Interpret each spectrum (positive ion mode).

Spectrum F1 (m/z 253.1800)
x:81.0701 | RelativeIntensity:56 | id:C6H9+; x:95.0493 | RelativeIntensity:190 | id:C6H7O+; x:95.0857 | RelativeIntensity:74 | id:C7H11+; x:107.0856 | RelativeIntensity:133 | id:C8H11+; x:109.0650 | RelativeIntensity:67 | id:C7H9O+; x:109.1013 | RelativeIntensity:79 | id:C8H13+; x:119.0855 | RelativeIntensity:60 | id:C9H11+; x:121.1014 | RelativeIntensity:96 | id:C9H13+; x:127.0754 | RelativeIntensity:193 | id:C7H11O2+; x:133.1012 | RelativeIntensity:70 | id:C10H13+; x:147.1171 | RelativeIntensity:58 | id:C11H15+; x:153.0912 | RelativeIntensity:999 | id:C9H13O2+; x:175.1482 | RelativeIntensity:67 | id:C13H19+ loss of C2H6O3; x:196.0607 | RelativeIntensity:106; x:197.0638 | RelativeIntensity:241; x:217.1587 | RelativeIntensity:96 | id:C15H21O+ loss of 2 H2O; x:225.0954 | RelativeIntensity:322; x:235.1698 | RelativeIntensity:134 | id:C15H23O2+ loss of H2O
Call: Composition C15H25O3+; not identified further. Confidence 1.00. It comes off at 549 s.

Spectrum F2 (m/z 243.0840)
x:173.0960 | RelativeIntensity:25; x:183.1169 | RelativeIntensity:69 | id:C14H15+ loss of COS; x:197.1327 | RelativeIntensity:29; x:201.1276 | RelativeIntensity:181; x:211.0577 | RelativeIntensity:62 | id:C14H11S+ loss of CH4O; x:225.1279 | RelativeIntensity:48; x:226.0813 | RelativeIntensity:999 | id:C15H14S+•; x:243.0841 | RelativeIntensity:706 | id:C15H15OS+ (precursor)
Call: Composition C15H15OS+; not identified further. Confidence 0.93. It comes off at 551 s.

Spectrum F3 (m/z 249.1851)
x:95.0857 | RelativeIntensity:93 | id:C7H11+; x:107.0856 | RelativeIntensity:134 | id:C8H11+; x:119.0858 | RelativeIntensity:92 | id:C9H11+; x:133.1013 | RelativeIntensity:147 | id:C10H13+; x:147.1170 | RelativeIntensity:214 | id:C11H15+; x:161.0425 | RelativeIntensity:138; x:161.1328 | RelativeIntensity:119 | id:C12H17+ loss of C4H8O2; x:163.1483 | RelativeIntensity:178 | id:C12H19+ loss of C4H6O2; x:175.0580 | RelativeIntensity:241; x:177.1642 | RelativeIntensity:87 | id:C13H21+ loss of C3H4O2; x:185.1327 | RelativeIntensity:303 | id:C14H17+ loss of C2H8O2; x:189.0738 | RelativeIntensity:182; x:189.1641 | RelativeIntensity:205 | id:C14H21+ loss of C2H4O2; x:203.1797 | RelativeIntensity:199 | id:C15H23+ loss of CH2O2; x:213.1643 | RelativeIntensity:110 | id:C16H21+ loss of 2 H2O; x:221.1903 | RelativeIntensity:148 | id:C15H25O+ loss of CO; x:231.1744 | RelativeIntensity:133 | id:C16H23O+ loss of H2O; x:249.1849 | RelativeIntensity:999 | id:C16H25O2+ (precursor)
Call: Composition C16H25O2+; not identified further. Confidence 1.00. It comes off at 552 s.

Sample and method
Source given for the study: environmental samples
Mass spectrometer: Q Exactive
Study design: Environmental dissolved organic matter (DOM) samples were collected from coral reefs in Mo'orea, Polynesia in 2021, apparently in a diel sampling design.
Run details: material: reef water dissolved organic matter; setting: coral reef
Dataset: Moorea2021 Diel PearlJam Recharge
